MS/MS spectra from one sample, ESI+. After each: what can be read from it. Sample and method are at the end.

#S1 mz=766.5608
+++ (>33%) | 577.5211 [C37H69O4+]
++ (8-33%) | 708.5468, 749.5349 [C40H78O10P+], 766.5526 [C40H81NO10P+ (precursor)]
+ (<8%) | 184.0738, 625.5206, 707.5391
PG 34:1, C40H77O10P, [M+NH4]+; phosphatidylglycerol (or its isomer BMP) by its class-specific fragments. Sum composition; the individual chains are not resolved. tR 354 s.

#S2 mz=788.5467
+++ (>33%) | 603.5361 [C39H71O4+], 788.5453 [C42H79NO10P+ (precursor)]
++ (8-33%) | 647.5062
+ (<8%) | 265.2533, 339.2915, 352.2863
PS 36:2, C42H78NO10P, [M+H]+; phosphatidylserine by its class-specific fragments. tR 355 s.

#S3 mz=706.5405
+++ (>33%) | 184.0723 [C5H15NO4P+], 706.5377 [C38H77NO8P+ (precursor)]
+ (<8%) | 86.0974, 124.9998 [C2H6O4P+], 166.0621, 184.8561, 184.9616, 185.0678, 185.1674, 450.2991, 468.3086 [C22H47NO7P+], 478.3290, 496.3415 [C24H51NO7P+], 523.4729, 704.2869
phosphatidylcholine; PC 30:0; C38H76NO8P; [M+H]+. tR 357 s.

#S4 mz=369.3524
+++ (>33%) | 369.3516 [C27H45+ (precursor)]
++ (8-33%) | 135.1166 [C10H15+], 147.1167 [C11H15+], 161.1319 [C12H17+]
+ (<8%) | 81.0711, 95.0862 [C7H11+], 109.1013 [C8H13+], 119.0856 [C9H11+], 121.1015 [C9H13+], 133.1007 [C10H13+], 149.1319 [C11H17+], 175.1475 [C13H19+], 189.1632 [C14H21+], 203.1790 [C15H23+], 215.1783 [C16H23+], 229.1945 [C17H25+], 233.2255 [C17H29+], 243.2102 [C18H27+], 257.2272 [C19H29+], 259.2412 [C19H31+], 273.2564 [C20H33+], 287.2728 [C21H35+]
The ion is C27H45+. Likely class: Steroids and steroid derivatives. tR 361 s.

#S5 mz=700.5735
+++ (>33%) | 264.2687 [C18H34N+], 520.5103 [C34H66NO2+], 682.5639 [C40H76NO7+], 700.5749 [C40H78NO8+ (precursor)]
++ (8-33%) | 502.4999 [C34H64NO+]
+ (<8%) | 252.2686, 282.2793, 490.5002, 504.5139, 538.5215 [C34H68NO3+]
hexosylceramide; HexCer 18:1;O2/16:0; C40H77NO8; [M+H]+. Double-bond positions are not determined. tR 369 s.

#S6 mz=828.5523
+++ (>33%) | 828.5545 [C46H80NNaO8P+ (precursor)]
++ (8-33%) | 645.4843, 769.4806 [C43H71NaO8P+]
+ (<8%) | 146.9811, 623.5002
Likely formula C46H80NO8P ([M+Na]+, ion C46H80NNaO8P+). Likely class: Glycerophospholipids. tR 371 s.

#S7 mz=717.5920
+++ (>33%) | 184.0735 [C5H15NO4P+], 717.5925 [C40H82N2O6P+ (precursor)]
++ (8-33%) | 699.5836
+ (<8%) | 86.0978, 125.0001 [C2H6O4P+], 715.3028
Level 3: SM 35:1;O2 | C40H81N2O6P | [M+H]+. Sum composition; the individual chains are not resolved. tR 371 s.

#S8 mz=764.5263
+++ (>33%) | 579.5356 [C37H71O4+], 623.5033 [C41H67O4+], 764.5255 [C43H75NO8P+ (precursor)]
Fragments are those of a phosphatidylethanolamine. Mass fits PE 38:6, C43H74NO8P, as [M+H]+. tR 377 s.

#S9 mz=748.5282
+++ (>33%) | 184.0733 [C5H15NO4P+], 361.2755, 388.2619, 607.5073 [C41H67O3+]
++ (8-33%) | 185.0758, 186.0785, 359.2592 [C23H35O3+], 484.2809 [C25H43NO6P+], 563.5438 [C40H69N+•], 605.5440
+ (<8%) | 203.1807, 269.2249 [C20H29+], 308.2960, 390.2783, 604.5393, 730.5282, 731.5728
The ion is C43H75NO7P+. Likely class: Glycerophospholipids. tR 382 s.

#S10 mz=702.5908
+++ (>33%) | 522.5238 [C34H68NO2+], 540.5371 [C34H70NO3+], 702.5866 [C40H80NO8+ (precursor)]
+ (<8%) | 256.2640 [C16H34NO+], 266.2868, 284.2937 [C18H38NO+], 302.3065
Tentative: HexCer 34:0;O2 (C40H79NO8, [M+H]+). Only the total of carbons and double bonds is known. Compound class: hexosylceramide. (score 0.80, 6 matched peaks). tR 385 s.

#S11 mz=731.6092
+++ (>33%) | 184.0718 [C5H15NO4P+], 731.6055 [C41H84N2O6P+ (precursor)]
++ (8-33%) | 713.5961 [C41H82N2O5P+]
+ (<8%) | 86.0968 [C5H12N+], 124.9989, 166.0618, 184.8546, 184.9608, 185.0662, 185.1664, 654.5223, 729.2729
Level 3: SM 36:1;O2 | C41H83N2O6P | [M+H]+. Only the total of carbons and double bonds is known. tR 390 s.

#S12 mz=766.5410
+++ (>33%) | 625.5196 [C41H69O4+], 766.5460
++ (8-33%) | 339.2900 [C21H39O3+]
+ (<8%) | 184.0725 [C5H15NO4P+]
Level 4: C43H77NO8P+. tR 390 s.

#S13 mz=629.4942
+++ (>33%) | 499.4308, 611.4832 [C35H67N2O4S+]
++ (8-33%) | 422.4040, 629.4973 [C35H69N2O5S+ (precursor)]
+ (<8%) | 149.0741
Likely formula C35H68N2O5S ([M+H]+, ion C35H69N2O5S+). tR 392 s.
Ranked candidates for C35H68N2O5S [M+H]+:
- 11% CCCCCCCCCCCCCCCCCCCCCCCC(=O)SCCNC(=O)CCNC(=O)C(O)C(C)(C)CO (in silico)
- 89% not listed

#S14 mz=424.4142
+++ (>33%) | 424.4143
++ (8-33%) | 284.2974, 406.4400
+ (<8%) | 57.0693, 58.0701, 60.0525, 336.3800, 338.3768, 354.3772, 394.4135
No confident match or formula. tR 397 s.

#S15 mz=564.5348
+++ (>33%) | 264.2686 [C18H34N+], 564.5375 [C36H70NO3+ (precursor)]
++ (8-33%) | 252.2677 [C17H34N+], 282.2801 [C18H36NO+], 546.5208 [C36H68NO2+], 546.5395
+ (<8%) | 236.2377 [C16H30N+], 247.2450, 300.2826, 534.5163, 534.5352, 534.5586, 547.4036, 562.8052
Cer 18:1;O2/18:1, C36H69NO3, [M+H]+; ceramide by its class-specific fragments. Double-bond positions are not determined. tR 397 s.

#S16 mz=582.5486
+++ (>33%) | 564.5341 [C36H70NO3+]
++ (8-33%) | 264.2688 [C18H34N+], 534.5231 [C35H68NO2+], 546.5247 [C36H68NO2+], 582.5399 [C36H72NO4+ (precursor)]
+ (<8%) | 236.2346, 252.2713, 282.2801, 565.4796
[M+H]+ of Cer 36:1;O3, C36H71NO4. tR 397 s.

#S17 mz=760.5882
+++ (>33%) | 760.5831 [C42H83NO8P+ (precursor)]
++ (8-33%) | 184.0717 [C5H15NO4P+], 758.1602
+ (<8%) | 86.0970 [C5H12N+], 124.9991 [C2H6O4P+], 166.0618, 184.8548, 184.8746, 184.9655, 185.0633, 185.1670, 478.3292, 496.3398 [C24H51NO7P+], 504.3441 [C26H51NO6P+], 522.3545, 577.5176 [C37H69O4+]
PC 34:1, C42H82NO8P, [M+H]+; phosphatidylcholine by its class-specific fragments. Sum composition; the individual chains are not resolved. tR 400 s.

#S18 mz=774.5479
+++ (>33%) | 385.2744 [C25H37O3+], 774.5471 [C45H77NO7P+ (precursor)]
++ (8-33%) | 339.2892 [C21H39O3+], 390.2773, 633.5248 [C43H69O3+]
+ (<8%) | 292.3005, 338.3041 [C21H40NO2+], 436.2834, 508.2831 [C27H43NO6P+], 589.5554, 756.5365, 772.0817
Likely formula C45H76NO7P ([M+H]+, ion C45H77NO7P+). Likely class: Glycerophospholipids. tR 401 s.

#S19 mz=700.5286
+++ (>33%) | 311.2585 [C19H35O3+], 700.5309 [C39H75NO7P+ (precursor)]
++ (8-33%) | 313.2741 [C19H37O3+], 337.2748 [C21H37O3+], 388.2626 [C20H39NO4P+], 390.2781 [C20H41NO4P+], 559.5103 [C37H67O3+]
+ (<8%) | 135.1165, 292.2997 [C20H38N+], 305.2865, 339.2906 [C21H39O3+], 362.2454, 364.2613, 434.2698, 436.2843 [C21H43NO6P+], 462.3008, 464.3166, 682.5204, 698.2916
Likely formula C39H74NO7P ([M+H]+, ion C39H75NO7P+). Likely class: Glycerophospholipids. tR 402 s.

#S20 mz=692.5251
+++ (>33%) | 551.5045 [C35H67O4+], 692.5247 [C37H75NO8P+ (precursor)]
++ (8-33%) | 577.5199
Lipid: PE 32:0 (C37H74NO8P, [M+H]+). tR 404 s.

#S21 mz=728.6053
+++ (>33%) | 548.5399 [C36H70NO2+], 710.5928 [C42H80NO7+]
++ (8-33%) | 264.2678 [C18H34N+], 530.5302 [C36H68NO+], 566.5515 [C36H72NO3+], 728.6024 [C42H82NO8+ (precursor)]
+ (<8%) | 252.2684 [C17H34N+], 282.2792 [C18H36NO+], 284.2942, 518.5308 [C35H68NO+], 532.5459 [C36H70NO+]
[M+H]+ of HexCer 18:1;O2/18:0, C42H81NO8 (rule-based lipid annotation). Double-bond positions are not determined. tR 405 s.

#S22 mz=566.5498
+++ (>33%) | 264.2677 [C18H34N+], 548.5402 [C36H70NO2+]
++ (8-33%) | 566.5555 [C36H72NO3+ (precursor)]
+ (<8%) | 252.2696 [C17H34N+], 282.2795 [C18H36NO+], 518.5325, 530.5280 [C36H68NO+], 530.5491
Lipid: Cer 18:1;O2/18:0 (C36H71NO3, [M+H]+). Double-bond positions are not determined. tR 407 s.

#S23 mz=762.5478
+++ (>33%) | 184.0730 [C5H15NO4P+], 185.0757
++ (8-33%) | 186.0773
+ (<8%) | 124.9997, 385.2741, 760.1423, 760.1732
Lipid: PC O-36:7 (C44H76NO7P, [M+H]+). Sum composition; the individual chains are not resolved. tR 408 s.

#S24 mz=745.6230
+++ (>33%) | 184.0734 [C5H15NO4P+], 745.6210 [C42H86N2O6P+ (precursor)]
++ (8-33%) | 604.5394 [C35H75NO4P+]
+ (<8%) | 124.9999, 603.5391, 727.6085 [C42H84N2O5P+]
sphingomyelin; SM 37:1;O2; C42H85N2O6P; [M+H]+. Sum composition; the individual chains are not resolved. tR 410 s.

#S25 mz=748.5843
+++ (>33%) | 748.5870 [C41H83NO8P+ (precursor)]
++ (8-33%) | 184.0731 [C5H15NO4P+], 605.5512 [C39H73O4+]
+ (<8%) | 185.0769, 364.2633, 385.2718, 567.5543, 568.5598, 585.5634, 586.5682, 607.5087 [C34H72O6P+], 607.5507, 705.4922, 731.5665
phosphatidylcholine; PC 33:0; C41H82NO8P; [M+H]+. tR 410 s.

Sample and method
Species: Mus musculus
Sample metadata: strain: C57BL/6; time: 24 weeks of age; material: dorsal root ganglia; treatment: high-fat diet plus streptozotocin, diet reversed to control
Study: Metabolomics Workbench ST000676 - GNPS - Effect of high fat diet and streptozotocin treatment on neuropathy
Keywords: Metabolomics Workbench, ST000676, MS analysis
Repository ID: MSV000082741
